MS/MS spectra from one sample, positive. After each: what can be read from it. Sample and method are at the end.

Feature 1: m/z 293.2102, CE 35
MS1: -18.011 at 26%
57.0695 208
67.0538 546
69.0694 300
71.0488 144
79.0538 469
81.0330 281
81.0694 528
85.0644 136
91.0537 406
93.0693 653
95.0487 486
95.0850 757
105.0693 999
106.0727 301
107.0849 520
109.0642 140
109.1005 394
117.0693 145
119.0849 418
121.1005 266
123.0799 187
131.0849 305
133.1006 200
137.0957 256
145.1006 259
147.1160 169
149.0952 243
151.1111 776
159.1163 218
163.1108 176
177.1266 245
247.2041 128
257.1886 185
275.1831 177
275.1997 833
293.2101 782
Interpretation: Composition C18H29O3+; not identified further. Retention time: 116 s.
Peaks: 293.2101 precursor | 275.1997 C18H27O2+ loss of H2O | 257.1886 C18H25O+ loss of 2 H2O | 247.2041 C17H27O+ loss of CH2O2 | 177.1266 C12H17O+ | 163.1108 C11H15O+ | 159.1163 C12H15+ | 151.1111 C10H15O+ | 149.0952 C10H13O+ | 147.1160 C11H15+ | 145.1006 C11H13+ | 137.0957 C9H13O+ | 133.1006 C10H13+ | 131.0849 C10H11+ | 123.0799 C8H11O+ | 121.1005 C9H13+ | 119.0849 C9H11+ | 117.0693 C9H9+ | 109.1005 C8H13+ | 109.0642 C7H9O+ | 107.0849 C8H11+ | 105.0693 C8H9+ | 95.0850 C7H11+ | 95.0487 C6H7O+ | 93.0693 C7H9+ | 91.0537 C7H7+ | 85.0644 C5H9O+ | 81.0694 C6H9+ | 81.0330 C5H5O+ | 79.0538 C6H7+ | 71.0488 C4H7O+ | 69.0694 C5H9+ | 67.0538 C5H7+ | 57.0695 C4H9+

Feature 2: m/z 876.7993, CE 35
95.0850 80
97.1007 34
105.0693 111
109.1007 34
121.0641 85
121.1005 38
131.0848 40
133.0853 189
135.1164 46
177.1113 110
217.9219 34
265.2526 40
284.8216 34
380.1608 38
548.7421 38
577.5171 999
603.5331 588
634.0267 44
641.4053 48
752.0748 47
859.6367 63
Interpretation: Likely formula C55H102O6 ([M+NH4]+, ion C55H106NO6+). Retention time: 116 s.
Peaks: 603.5331 C39H71O4+ | 577.5171 C37H69O4+ | 135.1164 C10H15+ | 121.0641 C8H9O+ | 105.0693 C8H9+ | 95.0850 C7H11+

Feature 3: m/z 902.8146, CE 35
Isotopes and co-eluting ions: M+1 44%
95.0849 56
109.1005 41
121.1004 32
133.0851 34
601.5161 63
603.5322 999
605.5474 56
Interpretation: [M+NH4]+ of TG 54:3, C57H104O6 (rule-based lipid annotation). Retention time: 116 s.
Peaks: 605.5474 C39H73O4+ | 603.5322 C39H71O4+ | 601.5161 C39H69O4+ | 109.1005 C8H13+ | 95.0849 C7H11+

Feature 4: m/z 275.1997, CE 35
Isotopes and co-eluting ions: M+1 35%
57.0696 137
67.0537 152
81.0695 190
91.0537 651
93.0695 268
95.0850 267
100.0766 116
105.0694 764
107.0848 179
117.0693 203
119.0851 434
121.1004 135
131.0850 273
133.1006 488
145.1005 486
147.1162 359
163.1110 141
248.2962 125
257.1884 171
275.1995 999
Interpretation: Composition C18H27O2+; not identified further. Retention time: 117 s.
Peaks: 275.1995 precursor | 257.1884 C18H25O+ loss of H2O | 163.1110 C11H15O+ | 147.1162 C11H15+ | 145.1005 C11H13+ | 133.1006 C10H13+ | 131.0850 C10H11+ | 121.1004 C9H13+ | 119.0851 C9H11+ | 117.0693 C9H9+ | 107.0848 C8H11+ | 105.0694 C8H9+ | 95.0850 C7H11+ | 93.0695 C7H9+ | 91.0537 C7H7+ | 81.0695 C6H9+ | 67.0537 C5H7+ | 57.0696 C4H9+

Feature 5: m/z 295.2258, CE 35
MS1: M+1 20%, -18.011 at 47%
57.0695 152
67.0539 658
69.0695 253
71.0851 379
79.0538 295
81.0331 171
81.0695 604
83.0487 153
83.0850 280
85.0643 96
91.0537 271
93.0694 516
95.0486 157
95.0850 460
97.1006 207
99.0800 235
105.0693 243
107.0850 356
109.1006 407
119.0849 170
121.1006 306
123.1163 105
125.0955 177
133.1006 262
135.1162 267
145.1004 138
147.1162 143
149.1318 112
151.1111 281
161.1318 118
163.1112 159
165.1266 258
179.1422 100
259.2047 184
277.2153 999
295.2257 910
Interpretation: Composition C18H31O3+; not identified further. Retention time: 117 s.
Peaks: 295.2257 precursor | 277.2153 C18H29O2+ loss of H2O | 259.2047 C18H27O+ loss of 2 H2O | 179.1422 C12H19O+ | 165.1266 C11H17O+ | 163.1112 C11H15O+ | 161.1318 C12H17+ | 151.1111 C10H15O+ | 149.1318 C11H17+ | 147.1162 C11H15+ | 145.1004 C11H13+ | 135.1162 C10H15+ | 133.1006 C10H13+ | 125.0955 C8H13O+ | 123.1163 C9H15+ | 121.1006 C9H13+ | 119.0849 C9H11+ | 109.1006 C8H13+ | 107.0850 C8H11+ | 105.0693 C8H9+ | 99.0800 C6H11O+ | 97.1006 C7H13+ | 95.0850 C7H11+ | 95.0486 C6H7O+ | 93.0694 C7H9+ | 91.0537 C7H7+ | 85.0643 C5H9O+ | 83.0850 C6H11+ | 83.0487 C5H7O+ | 81.0695 C6H9+ | 81.0331 C5H5O+ | 79.0538 C6H7+ | 71.0851 C5H11+ | 69.0695 C5H9+ | 67.0539 C5H7+ | 57.0695 C4H9+

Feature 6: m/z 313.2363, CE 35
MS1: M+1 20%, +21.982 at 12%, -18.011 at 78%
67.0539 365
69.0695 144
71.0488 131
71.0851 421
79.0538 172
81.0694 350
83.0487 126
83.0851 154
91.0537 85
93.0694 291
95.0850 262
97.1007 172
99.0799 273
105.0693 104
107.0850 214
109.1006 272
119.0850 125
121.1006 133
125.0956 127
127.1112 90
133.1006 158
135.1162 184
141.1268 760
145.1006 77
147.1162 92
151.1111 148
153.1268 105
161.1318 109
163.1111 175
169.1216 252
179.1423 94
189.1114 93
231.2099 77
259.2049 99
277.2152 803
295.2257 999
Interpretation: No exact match. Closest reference: FA 18:2;O3 ([M+H-H2O]+ 311.2217), shifted by +2.0157 (+H2). Ion formula C18H33O4+. Reads as two more hydrogens (a reduced form). The scaffold is a hypothesis. Retention time: 118 s.
Peaks: 295.2257 C18H31O3+ loss of H2O | 277.2152 C18H29O2+ loss of 2 H2O | 259.2049 C18H27O+ loss of 3 H2O | 231.2099 C17H27+ loss of CH6O4 | 179.1423 C12H19O+ | 163.1111 C11H15O+ | 161.1318 C12H17+ | 153.1268 C10H17O+ | 151.1111 C10H15O+ | 147.1162 C11H15+ | 145.1006 C11H13+ | 135.1162 C10H15+ | 133.1006 C10H13+ | 127.1112 C8H15O+ | 125.0956 C8H13O+ | 121.1006 C9H13+ | 119.0850 C9H11+ | 109.1006 C8H13+ | 107.0850 C8H11+ | 105.0693 C8H9+ | 99.0799 C6H11O+ | 97.1007 C7H13+ | 95.0850 C7H11+ | 93.0694 C7H9+ | 91.0537 C7H7+ | 83.0851 C6H11+ | 83.0487 C5H7O+ | 81.0694 C6H9+ | 79.0538 C6H7+ | 71.0851 C5H11+ | 69.0695 C5H9+ | 67.0539 C5H7+

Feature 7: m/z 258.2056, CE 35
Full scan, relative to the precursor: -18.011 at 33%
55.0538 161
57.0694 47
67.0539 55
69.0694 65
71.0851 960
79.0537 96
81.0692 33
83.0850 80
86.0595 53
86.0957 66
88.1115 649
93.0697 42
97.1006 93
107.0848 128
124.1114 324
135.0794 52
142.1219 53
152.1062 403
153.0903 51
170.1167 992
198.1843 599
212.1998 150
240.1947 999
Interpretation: Likely formula C14H27NO3 ([M+H]+, ion C14H28NO3+). Retention time: 118 s.
Possible structures for C14H27NO3 [M+H]+ (probability): 9-oxo-9-(pentylamino)nonanoic acid, CCCCCNC(=O)CCCCCCCC(=O)O, p=0.20 | CCC(C)CNC(=O)CCCCCCCC(=O)O (in silico), p=0.04 | none of these, p=0.76
Peaks: 240.1947 C14H26NO2+ loss of H2O | 212.1998 C13H26NO+ loss of CH2O2 | 198.1843 C12H24NO+ loss of C2H4O2 | 170.1167 C9H16NO2+ loss of C5H12O | 142.1219 C8H16NO+ | 135.0794 C9H11O+ | 124.1114 C8H14N+ | 107.0848 C8H11+ | 97.1006 C7H13+ | 93.0697 C7H9+ | 88.1115 C5H14N+ | 86.0957 C5H12N+ | 86.0595 C4H8NO+ | 83.0850 C6H11+ | 79.0537 C6H7+ | 71.0851 C5H11+ | 69.0694 C5H9+ | 67.0539 C5H7+ | 57.0694 C4H9+ | 55.0538 C4H7+

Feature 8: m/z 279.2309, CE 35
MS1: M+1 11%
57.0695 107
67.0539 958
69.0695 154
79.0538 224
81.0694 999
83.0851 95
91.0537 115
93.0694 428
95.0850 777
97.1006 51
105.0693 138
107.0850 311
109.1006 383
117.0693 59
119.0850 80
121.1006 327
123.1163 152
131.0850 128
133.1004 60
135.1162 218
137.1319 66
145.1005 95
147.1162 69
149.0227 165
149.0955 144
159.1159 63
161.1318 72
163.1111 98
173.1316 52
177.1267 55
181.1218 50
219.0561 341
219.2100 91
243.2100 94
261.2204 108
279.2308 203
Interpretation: Composition C18H31O2+; not identified further. Retention time: 118 s.
Peaks: 279.2308 precursor | 261.2204 C18H29O+ loss of H2O | 243.2100 C18H27+ loss of 2 H2O | 219.2100 C16H27+ loss of C2H4O2 | 181.1218 C11H17O2+ loss of C7H14 | 177.1267 C12H17O+ | 163.1111 C11H15O+ | 161.1318 C12H17+ | 149.0955 C10H13O+ | 147.1162 C11H15+ | 145.1005 C11H13+ | 137.1319 C10H17+ | 135.1162 C10H15+ | 133.1004 C10H13+ | 131.0850 C10H11+ | 123.1163 C9H15+ | 121.1006 C9H13+ | 119.0850 C9H11+ | 117.0693 C9H9+ | 109.1006 C8H13+ | 107.0850 C8H11+ | 105.0693 C8H9+ | 97.1006 C7H13+ | 95.0850 C7H11+ | 93.0694 C7H9+ | 91.0537 C7H7+ | 83.0851 C6H11+ | 81.0694 C6H9+ | 79.0538 C6H7+ | 69.0695 C5H9+ | 67.0539 C5H7+ | 57.0695 C4H9+

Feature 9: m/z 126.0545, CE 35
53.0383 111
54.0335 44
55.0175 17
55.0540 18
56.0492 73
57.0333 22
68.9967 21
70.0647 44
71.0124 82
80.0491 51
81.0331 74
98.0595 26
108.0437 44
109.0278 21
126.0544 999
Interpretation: Likely formula C6H7NO2 ([M+H]+, ion C6H8NO2+). Retention time: 119 s.
Possible structures for C6H7NO2 [M+H]+ (probability): 2-methyl-4H-1,4-oxazepin-5-one, CC1=CNC(=O)C=CO1, p=0.06 | Cc1occc(=O)c1N (in silico), p=0.04 | Cc1c(N)occc1=O (in silico), p=0.03 | none of these, p=0.87
Peaks: 126.0544 precursor | 109.0278 C6H5O2+ loss of NH3 | 108.0437 C6H6NO+ loss of H2O | 98.0595 C5H8NO+ loss of CO | 81.0331 C5H5O+ loss of CH3NO | 80.0491 C5H6N+ loss of CH2O2 | 71.0124 C3H3O2+ loss of C3H5N | 70.0647 C4H8N+ loss of C2O2 | 68.9967 C3HO2+ loss of C3H7N | 57.0333 C3H5O+ loss of C3H3NO | 56.0492 C3H6N+ loss of C3H2O2 | 55.0540 C4H7+ loss of C2HNO2 | 55.0175 C3H3O+ loss of C3H5NO | 54.0335 C3H4N+ loss of C3H4O2 | 53.0383 C4H5+ loss of C2H3NO2

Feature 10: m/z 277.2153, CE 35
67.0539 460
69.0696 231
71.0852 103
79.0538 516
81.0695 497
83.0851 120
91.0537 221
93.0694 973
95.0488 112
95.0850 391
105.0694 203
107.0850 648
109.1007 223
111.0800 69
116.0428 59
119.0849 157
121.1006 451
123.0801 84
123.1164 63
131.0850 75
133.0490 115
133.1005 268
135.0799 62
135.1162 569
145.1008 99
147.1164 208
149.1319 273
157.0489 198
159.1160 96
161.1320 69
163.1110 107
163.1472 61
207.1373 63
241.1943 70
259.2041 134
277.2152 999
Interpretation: Composition C18H29O2+; not identified further. May be an in-source fragment. Retention time: 119 s.
Peaks: 277.2152 precursor | 259.2041 C18H27O+ loss of H2O | 241.1943 C18H25+ loss of 2 H2O | 207.1373 C13H19O2+ loss of C5H10 | 163.1472 C12H19+ | 163.1110 C11H15O+ | 161.1320 C12H17+ | 159.1160 C12H15+ | 149.1319 C11H17+ | 147.1164 C11H15+ | 145.1008 C11H13+ | 135.1162 C10H15+ | 135.0799 C9H11O+ | 133.1005 C10H13+ | 131.0850 C10H11+ | 123.1164 C9H15+ | 123.0801 C8H11O+ | 121.1006 C9H13+ | 119.0849 C9H11+ | 111.0800 C7H11O+ | 109.1007 C8H13+ | 107.0850 C8H11+ | 105.0694 C8H9+ | 95.0850 C7H11+ | 95.0488 C6H7O+ | 93.0694 C7H9+ | 91.0537 C7H7+ | 83.0851 C6H11+ | 81.0695 C6H9+ | 79.0538 C6H7+ | 71.0852 C5H11+ | 69.0696 C5H9+ | 67.0539 C5H7+

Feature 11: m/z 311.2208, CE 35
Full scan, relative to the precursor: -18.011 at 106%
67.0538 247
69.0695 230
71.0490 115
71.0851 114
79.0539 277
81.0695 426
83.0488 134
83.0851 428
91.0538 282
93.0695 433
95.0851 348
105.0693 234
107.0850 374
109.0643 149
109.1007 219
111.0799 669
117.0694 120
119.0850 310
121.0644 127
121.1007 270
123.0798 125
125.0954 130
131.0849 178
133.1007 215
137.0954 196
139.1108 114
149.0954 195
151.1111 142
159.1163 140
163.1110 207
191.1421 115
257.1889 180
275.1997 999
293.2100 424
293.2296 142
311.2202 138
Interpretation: Composition C18H31O4+; not identified further. Retention time: 119 s.
Peaks: 311.2202 precursor | 293.2100 C18H29O3+ loss of H2O | 275.1997 C18H27O2+ loss of 2 H2O | 257.1889 C18H25O+ loss of 3 H2O | 191.1421 C13H19O+ | 163.1110 C11H15O+ | 159.1163 C12H15+ | 151.1111 C10H15O+ | 149.0954 C10H13O+ | 139.1108 C9H15O+ | 137.0954 C9H13O+ | 133.1007 C10H13+ | 131.0849 C10H11+ | 125.0954 C8H13O+ | 123.0798 C8H11O+ | 121.1007 C9H13+ | 121.0644 C8H9O+ | 119.0850 C9H11+ | 117.0694 C9H9+ | 111.0799 C7H11O+ | 109.1007 C8H13+ | 109.0643 C7H9O+ | 107.0850 C8H11+ | 105.0693 C8H9+ | 95.0851 C7H11+ | 93.0695 C7H9+ | 91.0538 C7H7+ | 83.0851 C6H11+ | 83.0488 C5H7O+ | 81.0695 C6H9+ | 79.0539 C6H7+ | 71.0851 C5H11+ | 71.0490 C4H7O+ | 69.0695 C5H9+ | 67.0538 C5H7+

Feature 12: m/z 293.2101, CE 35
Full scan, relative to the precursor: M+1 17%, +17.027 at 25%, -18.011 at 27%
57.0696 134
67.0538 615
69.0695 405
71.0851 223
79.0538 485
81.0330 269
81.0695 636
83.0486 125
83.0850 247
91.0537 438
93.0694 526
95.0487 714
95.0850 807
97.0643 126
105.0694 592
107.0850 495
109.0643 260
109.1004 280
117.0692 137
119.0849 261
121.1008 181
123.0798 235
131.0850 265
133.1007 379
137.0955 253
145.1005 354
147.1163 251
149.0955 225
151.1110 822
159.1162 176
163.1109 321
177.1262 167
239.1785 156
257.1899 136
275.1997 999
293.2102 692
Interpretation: Composition C18H29O3+; not identified further. Class: Fatty Acyls. Retention time: 120 s.
Peaks: 293.2102 precursor | 275.1997 C18H27O2+ loss of H2O | 239.1785 C18H23+ loss of 3 H2O | 177.1262 C12H17O+ | 163.1109 C11H15O+ | 159.1162 C12H15+ | 151.1110 C10H15O+ | 149.0955 C10H13O+ | 147.1163 C11H15+ | 145.1005 C11H13+ | 137.0955 C9H13O+ | 133.1007 C10H13+ | 131.0850 C10H11+ | 123.0798 C8H11O+ | 121.1008 C9H13+ | 119.0849 C9H11+ | 117.0692 C9H9+ | 109.1004 C8H13+ | 109.0643 C7H9O+ | 107.0850 C8H11+ | 105.0694 C8H9+ | 97.0643 C6H9O+ | 95.0850 C7H11+ | 95.0487 C6H7O+ | 93.0694 C7H9+ | 91.0537 C7H7+ | 83.0850 C6H11+ | 83.0486 C5H7O+ | 81.0695 C6H9+ | 81.0330 C5H5O+ | 79.0538 C6H7+ | 71.0851 C5H11+ | 69.0695 C5H9+ | 67.0538 C5H7+ | 57.0696 C4H9+

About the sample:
MS platform: Obitrap ID-X Tribrid
Study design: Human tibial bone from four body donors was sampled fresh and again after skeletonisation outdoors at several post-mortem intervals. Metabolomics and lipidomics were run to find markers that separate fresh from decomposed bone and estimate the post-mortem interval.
Run type: pooled QC
Method: HILIC, positive ESI, metabolomics
Run details: material: Bone
Data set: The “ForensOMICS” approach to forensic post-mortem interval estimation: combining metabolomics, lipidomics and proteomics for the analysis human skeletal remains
